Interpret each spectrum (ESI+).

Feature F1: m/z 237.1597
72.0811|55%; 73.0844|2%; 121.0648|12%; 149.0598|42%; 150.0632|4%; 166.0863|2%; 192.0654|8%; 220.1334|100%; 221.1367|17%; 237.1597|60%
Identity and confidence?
C13H21N2O2+; most likely C13H20N2O2 as [M+H]+. No structure assigned. Class: Benzene and substituted derivatives. Estimated probability 0.97. Retention 0.9 min.
Possible structures for C13H20N2O2 [M+H]+ (probability): N-(4-aminobutyl)-3-(2-hydroxyphenyl)propanamide, NCCCCNC(=O)CCc1ccccc1O, p=0.10 | N-(4-aminobutyl)-3-(4-hydroxyphenyl)propanimidic acid, NCCCCNC(=O)CCc1ccc(O)cc1, p=0.08 | NCCCCNC(=O)CCc1cccc(O)c1 (in silico), p=0.03 | not listed, p=0.79
Annotated peaks: 72.0811 = C4H10N+ | 121.0648 = C8H9O+ | 149.0598 = C9H9O2+ | 220.1334 = C13H18NO2+ | 237.1597 = precursor

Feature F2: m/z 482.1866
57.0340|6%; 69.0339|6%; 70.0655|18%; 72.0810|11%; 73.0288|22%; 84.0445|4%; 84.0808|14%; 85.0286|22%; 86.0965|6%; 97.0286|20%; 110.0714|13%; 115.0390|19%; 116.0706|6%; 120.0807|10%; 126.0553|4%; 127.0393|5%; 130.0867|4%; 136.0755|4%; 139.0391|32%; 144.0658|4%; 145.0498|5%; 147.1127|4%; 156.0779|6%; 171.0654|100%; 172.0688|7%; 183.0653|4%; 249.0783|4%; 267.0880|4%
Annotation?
Ion formula C19H32NO13+; adduct and structure open. Class: Organooxygen compounds. Estimated probability 1.00. Retention 0.7 min.
Annotated peaks: 57.0340 = C3H5O+ | 69.0339 = C4H5O+ | 73.0288 = C3H5O2+ | 85.0286 = C4H5O2+ | 97.0286 = C5H5O2+ | 115.0390 = C5H7O3+ | 127.0393 = C6H7O3+ | 139.0391 = C7H7O3+ | 145.0498 = C6H9O4+ | 171.0654 = C8H11O4+ | 183.0653 = C9H11O4+

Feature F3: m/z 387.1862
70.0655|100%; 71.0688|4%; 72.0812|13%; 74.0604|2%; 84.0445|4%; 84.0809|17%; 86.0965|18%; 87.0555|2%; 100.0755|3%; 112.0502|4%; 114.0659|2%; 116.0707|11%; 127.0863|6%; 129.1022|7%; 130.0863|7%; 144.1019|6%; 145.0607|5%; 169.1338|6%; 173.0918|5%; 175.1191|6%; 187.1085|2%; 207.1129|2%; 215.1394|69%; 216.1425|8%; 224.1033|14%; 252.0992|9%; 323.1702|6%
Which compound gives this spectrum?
C16H27N4O7+; most likely C16H26N4O7 as [M+H]+. No structure assigned. Class: Polypeptides. Estimated probability 0.98. Retention 0.7 min.
Possible structures for C16H26N4O7 [M+H]+ (probability): CC(C)C(NC(=O)C1CCCN1C(=O)CNC(=O)C(N)CC(=O)O)C(=O)O (in silico), p=0.19 | not listed, p=0.81
Annotated peaks: 70.0655 = C4H8N+ | 72.0812 = C4H10N+ | 84.0445 = C4H6NO+ | 84.0809 = C5H10N+ | 86.0965 = C5H12N+ | 116.0707 = C5H10NO2+ | 127.0863 = C6H11N2O+ | 129.1022 = C6H13N2O+ | 130.0863 = C6H12NO2+ | 144.1019 = C7H14NO2+ | 145.0607 = C5H9N2O3+ | 169.1338 = C9H17N2O+ | 173.0918 = C7H13N2O3+ | 175.1191 = C6H15N4O2+ | 215.1394 = C10H19N2O3+ | 224.1033 = C10H14N3O3+ | 323.1702 = C15H23N4O4+

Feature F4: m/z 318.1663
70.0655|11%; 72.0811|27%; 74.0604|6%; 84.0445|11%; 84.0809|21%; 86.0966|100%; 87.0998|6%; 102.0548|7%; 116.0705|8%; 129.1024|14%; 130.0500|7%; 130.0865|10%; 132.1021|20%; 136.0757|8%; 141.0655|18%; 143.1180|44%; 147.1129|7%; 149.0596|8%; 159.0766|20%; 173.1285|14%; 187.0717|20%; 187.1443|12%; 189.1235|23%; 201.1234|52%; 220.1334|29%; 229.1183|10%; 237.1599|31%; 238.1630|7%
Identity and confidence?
C13H24N3O6+; most likely C13H23N3O6 as [M+H]+. No structure assigned. Estimated probability 0.95. Retention 0.8 min.
Annotated peaks: 70.0655 = C4H8N+ | 72.0811 = C4H10N+ | 74.0604 = C3H8NO+ | 84.0445 = C4H6NO+ | 84.0809 = C5H10N+ | 86.0966 = C5H12N+ | 102.0548 = C4H8NO2+ | 116.0705 = C5H10NO2+ | 129.1024 = C6H13N2O+ | 130.0500 = C5H8NO3+ | 130.0865 = C6H12NO2+ | 132.1021 = C6H14NO2+ | 136.0757 = C8H10NO+ | 141.0655 = C6H9N2O2+ | 143.1180 = C7H15N2O+ | 147.1129 = C6H15N2O2+ | 149.0596 = C9H9O2+ | 159.0766 = C6H11N2O3+ | 173.1285 = C8H17N2O2+ | 187.0717 = C7H11N2O4+ | 187.1443 = C9H19N2O2+ | 189.1235 = C8H17N2O3+ | 201.1234 = C9H17N2O3+ | 229.1183 = C10H17N2O4+

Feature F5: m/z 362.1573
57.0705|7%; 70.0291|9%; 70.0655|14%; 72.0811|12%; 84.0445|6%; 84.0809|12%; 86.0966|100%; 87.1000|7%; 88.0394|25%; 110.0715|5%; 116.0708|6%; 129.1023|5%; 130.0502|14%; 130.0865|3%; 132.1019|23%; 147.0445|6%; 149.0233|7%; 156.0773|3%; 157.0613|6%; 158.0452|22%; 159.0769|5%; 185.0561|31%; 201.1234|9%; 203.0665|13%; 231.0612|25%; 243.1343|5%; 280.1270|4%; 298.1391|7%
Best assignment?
C14H24N3O8+; most likely C14H23N3O8 as [M+H]+. No structure assigned. Estimated probability 0.97. Retention 0.8 min.
Possible structures for C14H23N3O8 [M+H]+ (probability): Asp-Asp-Ile, CCC(C)C(NC(=O)C(CC(=O)O)NC(=O)C(N)CC(=O)O)C(=O)O, p=0.31 | Asp-Asp-Leu, CC(C)CC(NC(=O)C(CC(=O)O)NC(=O)C(N)CC(=O)O)C(=O)O, p=0.12 | not listed, p=0.57
Annotated peaks: 57.0705 = C4H9+ | 70.0291 = C3H4NO+ | 70.0655 = C4H8N+ | 72.0811 = C4H10N+ | 84.0445 = C4H6NO+ | 84.0809 = C5H10N+ | 86.0966 = C5H12N+ | 88.0394 = C3H6NO2+ | 110.0715 = C5H8N3+ | 116.0708 = C5H10NO2+ | 129.1023 = C6H13N2O+ | 130.0502 = C5H8NO3+ | 132.1019 = C6H14NO2+ | 147.0445 = C9H7O2+ | 149.0233 = C8H5O3+ | 157.0613 = C6H9N2O3+ | 158.0452 = C6H8NO4+ | 159.0769 = C6H11N2O3+ | 185.0561 = C7H9N2O4+ | 201.1234 = C9H17N2O3+ | 203.0665 = C7H11N2O5+ | 231.0612 = C8H11N2O6+ | 243.1343 = C11H19N2O4+ | 298.1391 = C13H20N3O5+

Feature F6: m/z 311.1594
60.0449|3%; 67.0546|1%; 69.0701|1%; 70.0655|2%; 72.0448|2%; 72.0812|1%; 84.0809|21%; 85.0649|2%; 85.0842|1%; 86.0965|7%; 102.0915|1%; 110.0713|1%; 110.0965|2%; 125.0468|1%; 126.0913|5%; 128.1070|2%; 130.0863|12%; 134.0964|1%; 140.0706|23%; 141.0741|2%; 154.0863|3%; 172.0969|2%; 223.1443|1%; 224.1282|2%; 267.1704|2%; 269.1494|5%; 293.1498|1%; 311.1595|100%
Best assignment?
C15H23N2O5+; most likely C15H22N2O5 as [M+H]+. No structure assigned. Estimated probability 0.98. Retention 1.0 min.
Possible structures for C15H22N2O5 [M+H]+ (probability): COc1cn(CCCCC(NC(C)=O)C(=O)O)c(C)cc1=O (in silico), p=0.07 | CCc1c(O)c(=O)ccn1CCCCC(NC(C)=O)C(=O)O (in silico), p=0.03 | not listed, p=0.90
Annotated peaks: 60.0449 = C2H6NO+ | 67.0546 = C5H7+ | 69.0701 = C5H9+ | 70.0655 = C4H8N+ | 72.0448 = C3H6NO+ | 72.0812 = C4H10N+ | 84.0809 = C5H10N+ | 85.0649 = C5H9O+ | 86.0965 = C5H12N+ | 102.0915 = C5H12NO+ | 110.0965 = C7H12N+ | 126.0913 = C7H12NO+ | 128.1070 = C7H14NO+ | 130.0863 = C6H12NO2+ | 140.0706 = C7H10NO2+ | 154.0863 = C8H12NO2+ | 172.0969 = C8H14NO3+ | 223.1443 = C12H19N2O2+ | 224.1282 = C12H18NO3+ | 267.1704 = C14H23N2O3+ | 269.1494 = C13H21N2O4+ | 293.1498 = C15H21N2O4+ | 311.1595 = precursor

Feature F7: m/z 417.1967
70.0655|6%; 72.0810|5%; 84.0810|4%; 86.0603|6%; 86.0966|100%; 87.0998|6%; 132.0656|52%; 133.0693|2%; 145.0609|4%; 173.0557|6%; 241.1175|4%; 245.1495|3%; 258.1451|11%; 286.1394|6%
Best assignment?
C17H29N4O8+; most likely C17H28N4O8 as [M+H]+. No structure assigned. Estimated probability 0.99. Retention 1.0 min.
Possible structures for C17H28N4O8 [M+H]+ (probability): CCC(C)C(NC(=O)C(CC(=O)O)NC(=O)CN)C(=O)N1CC(O)CC1C(=O)O (in silico), p=0.07 | CC(C)CC(NC(=O)CNC(=O)C(N)CC(=O)O)C(=O)N1CC(O)CC1C(=O)O (in silico), p=0.07 | CCC(C)C(NC(=O)CNC(=O)C(N)CC(=O)O)C(=O)N1CC(O)CC1C(=O)O (in silico), p=0.04 | not listed, p=0.82
Annotated peaks: 70.0655 = C4H8N+ | 72.0810 = C4H10N+ | 84.0810 = C5H10N+ | 86.0603 = C4H8NO+ | 86.0966 = C5H12N+ | 132.0656 = C5H10NO3+ | 173.0557 = C6H9N2O4+ | 241.1175 = C11H17N2O4+ | 258.1451 = C11H20N3O4+ | 286.1394 = C12H20N3O5+

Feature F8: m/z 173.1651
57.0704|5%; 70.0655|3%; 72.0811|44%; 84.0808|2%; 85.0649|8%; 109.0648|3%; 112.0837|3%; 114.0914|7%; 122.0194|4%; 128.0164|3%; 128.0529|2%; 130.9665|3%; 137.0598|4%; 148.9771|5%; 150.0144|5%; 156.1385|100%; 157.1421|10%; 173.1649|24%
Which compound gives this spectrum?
C9H21N2O+; most likely C9H20N2O as [M+H]+. No structure assigned. Class: Carboximidic acids and derivatives. Estimated probability 0.97. Retention 0.6 min.
Annotated peaks: 57.0704 = C4H9+ | 72.0811 = C4H10N+ | 85.0649 = C5H9O+ | 114.0914 = C6H12NO+ | 156.1385 = C9H18NO+ | 173.1649 = precursor

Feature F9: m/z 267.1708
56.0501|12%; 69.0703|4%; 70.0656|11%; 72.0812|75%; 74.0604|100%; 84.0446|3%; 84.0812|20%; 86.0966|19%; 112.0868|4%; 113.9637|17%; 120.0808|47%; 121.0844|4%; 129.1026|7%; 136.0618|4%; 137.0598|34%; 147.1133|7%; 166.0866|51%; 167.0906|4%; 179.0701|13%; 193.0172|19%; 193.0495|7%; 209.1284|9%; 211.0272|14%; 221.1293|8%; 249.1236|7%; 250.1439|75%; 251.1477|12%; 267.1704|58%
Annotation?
Ion formula C14H23N2O3+; adduct and structure open. Class: Phenols. Estimated probability 1.00. Retention 1.0 min.
Annotated peaks: 56.0501 = C3H6N+ | 70.0656 = C4H8N+ | 72.0812 = C4H10N+ | 74.0604 = C3H8NO+ | 84.0812 = C5H10N+ | 86.0966 = C5H12N+ | 120.0808 = C8H10N+ | 129.1026 = C6H13N2O+ | 137.0598 = C8H9O2+ | 147.1133 = C6H15N2O2+ | 166.0866 = C9H12NO2+ | 179.0701 = C10H11O3+ | 209.1284 = C11H17N2O2+ | 221.1293 = C12H17N2O2+ | 250.1439 = C14H20NO3+ | 267.1704 = precursor

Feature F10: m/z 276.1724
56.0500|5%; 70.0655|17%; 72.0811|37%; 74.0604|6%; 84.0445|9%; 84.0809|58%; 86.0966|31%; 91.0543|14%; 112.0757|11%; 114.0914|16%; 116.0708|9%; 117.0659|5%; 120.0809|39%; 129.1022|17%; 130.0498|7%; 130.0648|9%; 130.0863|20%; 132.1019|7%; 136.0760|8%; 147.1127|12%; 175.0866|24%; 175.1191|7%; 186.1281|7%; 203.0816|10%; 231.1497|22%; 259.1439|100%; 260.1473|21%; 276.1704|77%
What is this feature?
Ion formula C15H22N3O2+; adduct and structure open. Estimated probability 1.00. Retention 0.6 min.
Possible structures for C15H21N3O2 [M+H]+ (probability): 3-(4-aminobutyl)-6-benzylpiperazine-2,5-dione, NCCCCC1NC(=O)C(Cc2ccccc2)NC1=O, p=0.41 | not listed, p=0.59
Annotated peaks: 56.0500 = C3H6N+ | 70.0655 = C4H8N+ | 72.0811 = C4H10N+ | 74.0604 = C3H8NO+ | 84.0445 = C4H6NO+ | 84.0809 = C5H10N+ | 86.0966 = C5H12N+ | 91.0543 = C7H7+ | 112.0757 = C6H10NO+ | 114.0914 = C6H12NO+ | 116.0708 = C5H10NO2+ | 117.0659 = C4H9N2O2+ | 120.0809 = C8H10N+ | 129.1022 = C6H13N2O+ | 130.0648 = C9H8N+ | 130.0863 = C6H12NO2+ | 132.1019 = C6H14NO2+ | 136.0760 = C8H10NO+ | 147.1127 = C6H15N2O2+ | 175.0866 = C10H11N2O+ | 186.1281 = C13H16N+ | 203.0816 = C11H11N2O2+ | 231.1497 = C14H19N2O+ | 259.1439 = C15H19N2O2+ | 276.1704 = precursor

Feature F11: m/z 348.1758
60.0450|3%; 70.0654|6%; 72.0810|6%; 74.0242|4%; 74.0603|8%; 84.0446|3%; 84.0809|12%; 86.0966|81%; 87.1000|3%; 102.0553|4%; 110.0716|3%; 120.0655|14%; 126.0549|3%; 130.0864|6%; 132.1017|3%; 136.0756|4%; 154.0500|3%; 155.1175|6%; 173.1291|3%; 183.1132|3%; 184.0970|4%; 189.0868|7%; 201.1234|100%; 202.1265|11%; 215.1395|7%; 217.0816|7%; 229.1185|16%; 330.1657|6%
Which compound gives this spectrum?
C14H26N3O7+; most likely C14H25N3O7 as [M+H]+. No structure assigned. Estimated probability 0.97. Retention 0.7 min.
Possible structures for C14H25N3O7 [M+H]+ (probability): Asp-Leu-Thr, CC(C)CC(NC(=O)C(N)CC(=O)O)C(=O)NC(C(=O)O)C(C)O, p=0.20 | Asp-Ile-Thr, CCC(C)C(NC(=O)C(N)CC(=O)O)C(=O)NC(C(=O)O)C(C)O, p=0.13 | not listed, p=0.67
Annotated peaks: 70.0654 = C4H8N+ | 72.0810 = C4H10N+ | 74.0603 = C3H8NO+ | 84.0809 = C5H10N+ | 86.0966 = C5H12N+ | 120.0655 = C4H10NO3+ | 130.0864 = C6H12NO2+ | 155.1175 = C8H15N2O+ | 184.0970 = C9H14NO3+ | 189.0868 = C7H13N2O4+ | 201.1234 = C9H17N2O3+ | 215.1395 = C10H19N2O3+ | 217.0816 = C8H13N2O5+ | 229.1185 = C10H17N2O4+ | 330.1657 = C14H24N3O6+

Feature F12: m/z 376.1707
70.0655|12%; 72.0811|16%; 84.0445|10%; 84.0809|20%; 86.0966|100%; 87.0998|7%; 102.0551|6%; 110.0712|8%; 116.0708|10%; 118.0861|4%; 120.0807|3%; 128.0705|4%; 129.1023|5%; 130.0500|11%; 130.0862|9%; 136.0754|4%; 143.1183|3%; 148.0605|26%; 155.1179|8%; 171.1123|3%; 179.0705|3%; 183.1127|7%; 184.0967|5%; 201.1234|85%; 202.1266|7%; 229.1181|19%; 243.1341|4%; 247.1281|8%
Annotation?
C15H26N3O8+; most likely C15H25N3O8 as [M+H]+. No structure assigned. Estimated probability 0.96. Retention 0.7 min.
Possible structures for C15H25N3O8 [M+H]+ (probability): Asp-Ile-Glu, CCC(C)C(NC(=O)C(N)CC(=O)O)C(=O)NC(CCC(=O)O)C(=O)O, p=0.07 | Asp-Leu-Glu, CC(C)CC(NC(=O)C(N)CC(=O)O)C(=O)NC(CCC(=O)O)C(=O)O, p=0.05 | not listed, p=0.88
Annotated peaks: 70.0655 = C4H8N+ | 72.0811 = C4H10N+ | 84.0445 = C4H6NO+ | 84.0809 = C5H10N+ | 86.0966 = C5H12N+ | 102.0551 = C4H8NO2+ | 110.0712 = C5H8N3+ | 116.0708 = C5H10NO2+ | 118.0861 = C5H12NO2+ | 128.0705 = C6H10NO2+ | 129.1023 = C6H13N2O+ | 130.0500 = C5H8NO3+ | 130.0862 = C6H12NO2+ | 148.0605 = C5H10NO4+ | 155.1179 = C8H15N2O+ | 183.1127 = C9H15N2O2+ | 184.0967 = C9H14NO3+ | 201.1234 = C9H17N2O3+ | 229.1181 = C10H17N2O4+ | 247.1281 = C10H19N2O5+

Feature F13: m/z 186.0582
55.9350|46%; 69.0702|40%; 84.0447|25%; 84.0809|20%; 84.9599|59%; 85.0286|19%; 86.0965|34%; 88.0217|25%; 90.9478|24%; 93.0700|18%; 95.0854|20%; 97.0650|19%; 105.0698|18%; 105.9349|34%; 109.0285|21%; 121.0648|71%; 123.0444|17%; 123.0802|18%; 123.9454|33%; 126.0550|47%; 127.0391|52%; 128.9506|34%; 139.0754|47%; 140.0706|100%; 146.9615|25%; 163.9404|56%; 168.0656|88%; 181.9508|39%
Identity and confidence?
Ion formula C8H12NO2S+; adduct and structure open. Another ion of the same compound would help confirm this. Estimated probability 0.91. Retention 0.7 min.
Annotated peaks: 69.0702 = C5H9+ | 84.0447 = C4H6NO+ | 84.0809 = C5H10N+ | 85.0286 = C4H5O2+ | 86.0965 = C5H12N+ | 88.0217 = C3H6NS+ | 93.0700 = C7H9+ | 95.0854 = C7H11+ | 97.0650 = C6H9O+ | 105.0698 = C8H9+ | 109.0285 = C6H5O2+ | 121.0648 = C8H9O+ | 123.0444 = C7H7O2+ | 123.0802 = C8H11O+ | 126.0550 = C6H8NO2+ | 139.0754 = C8H11O2+ | 140.0706 = C7H10NO2+

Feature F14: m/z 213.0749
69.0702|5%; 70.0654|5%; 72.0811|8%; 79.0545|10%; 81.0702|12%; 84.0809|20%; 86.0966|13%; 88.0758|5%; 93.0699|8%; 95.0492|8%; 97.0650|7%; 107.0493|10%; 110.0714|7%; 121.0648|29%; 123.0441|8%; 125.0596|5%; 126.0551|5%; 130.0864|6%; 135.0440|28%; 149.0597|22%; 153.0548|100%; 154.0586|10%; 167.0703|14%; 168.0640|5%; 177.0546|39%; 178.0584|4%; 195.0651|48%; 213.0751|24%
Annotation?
Formula only (level 4): C10H12O5, [M+H]+. Retention 0.7 min.
Annotated peaks: 69.0702 = C5H9+ | 79.0545 = C6H7+ | 81.0702 = C6H9+ | 93.0699 = C7H9+ | 95.0492 = C6H7O+ | 97.0650 = C6H9O+ | 107.0493 = C7H7O+ | 121.0648 = C8H9O+ | 123.0441 = C7H7O2+ | 125.0596 = C7H9O2+ | 135.0440 = C8H7O2+ | 149.0597 = C9H9O2+ | 153.0548 = C8H9O3+ | 167.0703 = C9H11O3+ | 177.0546 = C10H9O3+ | 195.0651 = C10H11O4+ | 213.0751 = precursor

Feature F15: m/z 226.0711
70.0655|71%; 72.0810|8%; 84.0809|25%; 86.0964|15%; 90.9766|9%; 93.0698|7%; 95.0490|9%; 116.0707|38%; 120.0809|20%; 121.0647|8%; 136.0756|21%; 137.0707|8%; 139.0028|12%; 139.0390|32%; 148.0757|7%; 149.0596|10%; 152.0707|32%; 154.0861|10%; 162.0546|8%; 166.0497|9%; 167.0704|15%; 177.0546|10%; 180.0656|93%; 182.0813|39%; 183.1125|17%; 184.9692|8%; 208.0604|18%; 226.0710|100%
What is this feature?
C10H12NO5+; most likely C10H11NO5 as [M+H]+. No structure assigned. Estimated probability 0.81. Retention 0.8 min.
Annotated peaks: 70.0655 = C4H8N+ | 93.0698 = C7H9+ | 95.0490 = C6H7O+ | 120.0809 = C8H10N+ | 121.0647 = C8H9O+ | 136.0756 = C8H10NO+ | 139.0390 = C7H7O3+ | 148.0757 = C9H10NO+ | 149.0596 = C9H9O2+ | 152.0707 = C8H10NO2+ | 154.0861 = C8H12NO2+ | 162.0546 = C9H8NO2+ | 166.0497 = C8H8NO3+ | 167.0704 = C9H11O3+ | 180.0656 = C9H10NO3+ | 182.0813 = C9H12NO3+ | 208.0604 = C10H10NO4+ | 226.0710 = precursor

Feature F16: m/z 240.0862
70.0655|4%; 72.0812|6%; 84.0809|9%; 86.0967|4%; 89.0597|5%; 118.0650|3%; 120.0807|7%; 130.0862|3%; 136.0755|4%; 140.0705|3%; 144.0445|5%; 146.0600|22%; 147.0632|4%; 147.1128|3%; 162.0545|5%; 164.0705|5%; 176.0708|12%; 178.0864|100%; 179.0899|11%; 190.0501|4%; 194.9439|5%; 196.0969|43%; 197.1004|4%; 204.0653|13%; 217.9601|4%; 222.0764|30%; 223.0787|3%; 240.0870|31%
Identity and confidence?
C11H14NO5+; most likely C11H13NO5 as [M+H]+. No structure assigned. Estimated probability 0.80. Retention 1.0 min.
Annotated peaks: 70.0655 = C4H8N+ | 72.0812 = C4H10N+ | 84.0809 = C5H10N+ | 89.0597 = C4H9O2+ | 120.0807 = C8H10N+ | 144.0445 = C9H6NO+ | 146.0600 = C9H8NO+ | 162.0545 = C9H8NO2+ | 164.0705 = C9H10NO2+ | 176.0708 = C10H10NO2+ | 178.0864 = C10H12NO2+ | 190.0501 = C10H8NO3+ | 196.0969 = C10H14NO3+ | 204.0653 = C11H10NO3+ | 222.0764 = C11H12NO4+ | 240.0870 = precursor

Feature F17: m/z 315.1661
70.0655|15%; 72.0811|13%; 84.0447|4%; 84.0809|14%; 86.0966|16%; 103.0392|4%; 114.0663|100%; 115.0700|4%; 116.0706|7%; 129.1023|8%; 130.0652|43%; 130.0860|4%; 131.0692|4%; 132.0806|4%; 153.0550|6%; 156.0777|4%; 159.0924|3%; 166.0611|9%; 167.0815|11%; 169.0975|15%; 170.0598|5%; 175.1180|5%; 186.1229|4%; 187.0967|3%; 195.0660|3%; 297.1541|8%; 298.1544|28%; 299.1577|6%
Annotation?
Ion formula C13H23N4O5+; adduct and structure open. Another ion of the same compound would help confirm this. Estimated probability 0.94. Retention 0.7 min.
Annotated peaks: 70.0655 = C4H8N+ | 72.0811 = C4H10N+ | 84.0809 = C5H10N+ | 86.0966 = C5H12N+ | 114.0663 = C4H8N3O+ | 129.1023 = C6H13N2O+ | 130.0652 = C9H8N+ | 153.0550 = C8H9O3+ | 166.0611 = C7H8N3O2+ | 167.0815 = C8H11N2O2+ | 169.0975 = C8H13N2O2+ | 170.0598 = C11H8NO+ | 175.1180 = C6H15N4O2+ | 186.1229 = C8H16N3O2+ | 297.1541 = C13H21N4O4+

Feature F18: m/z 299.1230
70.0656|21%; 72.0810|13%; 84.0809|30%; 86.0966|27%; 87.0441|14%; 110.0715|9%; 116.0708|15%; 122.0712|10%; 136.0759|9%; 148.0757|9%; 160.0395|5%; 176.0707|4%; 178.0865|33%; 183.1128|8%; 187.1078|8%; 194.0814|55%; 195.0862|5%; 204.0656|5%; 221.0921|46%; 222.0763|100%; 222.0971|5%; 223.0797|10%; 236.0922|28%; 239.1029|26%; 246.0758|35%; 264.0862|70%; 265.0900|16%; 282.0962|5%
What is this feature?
Best ion formula, uncertain: C13H19N2O6+. Estimated probability 0.74. Retention 0.9 min.
Possible structures for C13H15NO6 [M+NH4]+ (probability): O=C(O)CCc1cc(O)c2n(c1=O)C(C(=O)O)CCC2, p=0.16 | not listed, p=0.84
Annotated peaks: 70.0656 = C4H8N+ | 72.0810 = C4H10N+ | 84.0809 = C5H10N+ | 86.0966 = C5H12N+ | 87.0441 = C4H7O2+ | 116.0708 = C5H10NO2+ | 136.0759 = C8H10NO+ | 148.0757 = C9H10NO+ | 160.0395 = C9H6NO2+ | 176.0707 = C10H10NO2+ | 178.0865 = C10H12NO2+ | 183.1128 = C9H15N2O2+ | 187.1078 = C8H15N2O3+ | 194.0814 = C10H12NO3+ | 204.0656 = C11H10NO3+ | 221.0921 = C11H13N2O3+ | 222.0763 = C11H12NO4+ | 236.0922 = C12H14NO4+ | 239.1029 = C11H15N2O4+ | 246.0758 = C13H12NO4+ | 264.0862 = C13H14NO5+ | 282.0962 = C13H16NO6+

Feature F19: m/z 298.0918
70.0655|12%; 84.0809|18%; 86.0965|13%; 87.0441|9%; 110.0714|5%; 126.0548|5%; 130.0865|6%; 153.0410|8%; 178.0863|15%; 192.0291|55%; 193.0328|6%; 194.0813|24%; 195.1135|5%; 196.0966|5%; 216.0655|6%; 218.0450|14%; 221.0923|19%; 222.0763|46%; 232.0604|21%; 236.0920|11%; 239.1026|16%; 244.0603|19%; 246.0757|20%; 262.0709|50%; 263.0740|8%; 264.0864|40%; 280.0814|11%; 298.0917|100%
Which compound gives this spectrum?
Best ion formula, uncertain: C13H16NO7+. Estimated probability 0.54. Retention 0.7 min.
Annotated peaks: 70.0655 = C4H8N+ | 84.0809 = C5H10N+ | 86.0965 = C5H12N+ | 87.0441 = C4H7O2+ | 126.0548 = C6H8NO2+ | 130.0865 = C6H12NO2+ | 178.0863 = C10H12NO2+ | 192.0291 = C9H6NO4+ | 194.0813 = C10H12NO3+ | 196.0966 = C10H14NO3+ | 216.0655 = C12H10NO3+ | 218.0450 = C11H8NO4+ | 222.0763 = C11H12NO4+ | 232.0604 = C12H10NO4+ | 236.0920 = C12H14NO4+ | 244.0603 = C13H10NO4+ | 262.0709 = C13H12NO5+ | 280.0814 = C13H14NO6+ | 298.0917 = precursor

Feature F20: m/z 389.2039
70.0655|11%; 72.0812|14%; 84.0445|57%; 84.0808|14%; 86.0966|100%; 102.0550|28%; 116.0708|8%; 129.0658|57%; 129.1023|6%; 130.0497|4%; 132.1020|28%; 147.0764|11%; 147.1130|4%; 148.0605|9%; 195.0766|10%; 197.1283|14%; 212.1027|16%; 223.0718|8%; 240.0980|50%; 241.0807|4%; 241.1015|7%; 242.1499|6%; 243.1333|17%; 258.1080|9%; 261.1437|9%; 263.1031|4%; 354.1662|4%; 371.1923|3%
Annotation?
C16H29N4O7+; most likely C16H28N4O7 as [M+H]+. No structure assigned. Estimated probability 0.95. Retention 0.8 min.
Possible structures for C16H28N4O7 [M+H]+ (probability): Gln-Glu-Ile, CCC(C)C(NC(=O)C(CCC(=O)O)NC(=O)C(N)CCC(N)=O)C(=O)O, p=0.06 | Glu-Gln-Ile, CCC(C)C(NC(=O)C(CCC(N)=O)NC(=O)C(N)CCC(=O)O)C(=O)O, p=0.04 | not listed, p=0.90
Annotated peaks: 70.0655 = C4H8N+ | 72.0812 = C4H10N+ | 84.0445 = C4H6NO+ | 84.0808 = C5H10N+ | 86.0966 = C5H12N+ | 102.0550 = C4H8NO2+ | 116.0708 = C5H10NO2+ | 129.0658 = C5H9N2O2+ | 129.1023 = C6H13N2O+ | 132.1020 = C6H14NO2+ | 147.0764 = C5H11N2O3+ | 148.0605 = C5H10NO4+ | 195.0766 = C9H11N2O3+ | 197.1283 = C10H17N2O2+ | 212.1027 = C9H14N3O3+ | 240.0980 = C10H14N3O4+ | 242.1499 = C11H20N3O3+ | 243.1333 = C11H19N2O4+ | 258.1080 = C10H16N3O5+ | 261.1437 = C11H21N2O5+

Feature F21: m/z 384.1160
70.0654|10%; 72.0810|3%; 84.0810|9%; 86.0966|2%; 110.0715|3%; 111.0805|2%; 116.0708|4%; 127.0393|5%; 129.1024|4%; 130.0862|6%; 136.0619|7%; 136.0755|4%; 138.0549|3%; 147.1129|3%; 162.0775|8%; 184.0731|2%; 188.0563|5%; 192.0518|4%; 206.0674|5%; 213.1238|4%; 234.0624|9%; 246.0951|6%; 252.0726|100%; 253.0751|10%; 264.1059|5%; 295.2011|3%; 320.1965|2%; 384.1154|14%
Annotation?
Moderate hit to S-N6-succinyladenosine, O=C(O)CC(Nc1ncnc2c1ncn2C1OC(CO)C(O)C1O)C(=O)O; C14H17N5O8 as [M+H]+. The formula is firmer than the structure. (Purine nucleosides). Retention 0.6 min.
Annotated peaks: 136.0619 = C5H6N5+ | 162.0775 = C7H8N5+ | 192.0518 = C7H6N5O2+ | 206.0674 = C8H8N5O2+ | 234.0624 = C9H8N5O3+ | 252.0726 = C9H10N5O4+ | 384.1154 = precursor

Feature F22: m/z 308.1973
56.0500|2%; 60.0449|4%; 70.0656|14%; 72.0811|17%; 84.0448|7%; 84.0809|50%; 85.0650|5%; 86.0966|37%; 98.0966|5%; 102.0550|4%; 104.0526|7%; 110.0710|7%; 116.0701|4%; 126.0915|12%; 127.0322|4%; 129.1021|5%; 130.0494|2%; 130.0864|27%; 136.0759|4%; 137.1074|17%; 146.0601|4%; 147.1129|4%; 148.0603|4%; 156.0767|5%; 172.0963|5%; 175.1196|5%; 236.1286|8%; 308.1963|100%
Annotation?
Ion formula C16H26N3O3+; adduct and structure open. Class: Carboxylic acids and derivatives. Estimated probability 1.00. Retention 0.7 min.
Possible structures for C16H25N3O3 [M+H]+ (probability): CC(=O)NC(CCCCn1c(C)nc2c1CCCC2)C(=O)O (in silico), p=0.09 | CC(=O)NC(CCCCn1ccnc1C1CCCC1)C(=O)O (in silico), p=0.04 | not listed, p=0.87
Annotated peaks: 56.0500 = C3H6N+ | 60.0449 = C2H6NO+ | 70.0656 = C4H8N+ | 72.0811 = C4H10N+ | 84.0448 = C4H6NO+ | 84.0809 = C5H10N+ | 85.0650 = C5H9O+ | 86.0966 = C5H12N+ | 98.0966 = C6H12N+ | 102.0550 = C4H8NO2+ | 110.0710 = C5H8N3+ | 116.0701 = C5H10NO2+ | 126.0915 = C7H12NO+ | 129.1021 = C6H13N2O+ | 130.0494 = C5H8NO3+ | 130.0864 = C6H12NO2+ | 136.0759 = C8H10NO+ | 137.1074 = C8H13N2+ | 146.0601 = C9H8NO+ | 147.1129 = C6H15N2O2+ | 156.0767 = C6H10N3O2+ | 172.0963 = C8H14NO3+ | 236.1286 = C13H18NO3+ | 308.1963 = precursor

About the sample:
Source: Mus musculus
MS platform: Q Exactive
Study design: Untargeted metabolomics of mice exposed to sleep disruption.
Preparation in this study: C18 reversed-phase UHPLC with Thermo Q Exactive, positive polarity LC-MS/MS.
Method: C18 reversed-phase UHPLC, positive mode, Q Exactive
Strain: C57BL/6N
Treatment: sleep disruption (group not specified)
Title: ONR MouseStudy
Repository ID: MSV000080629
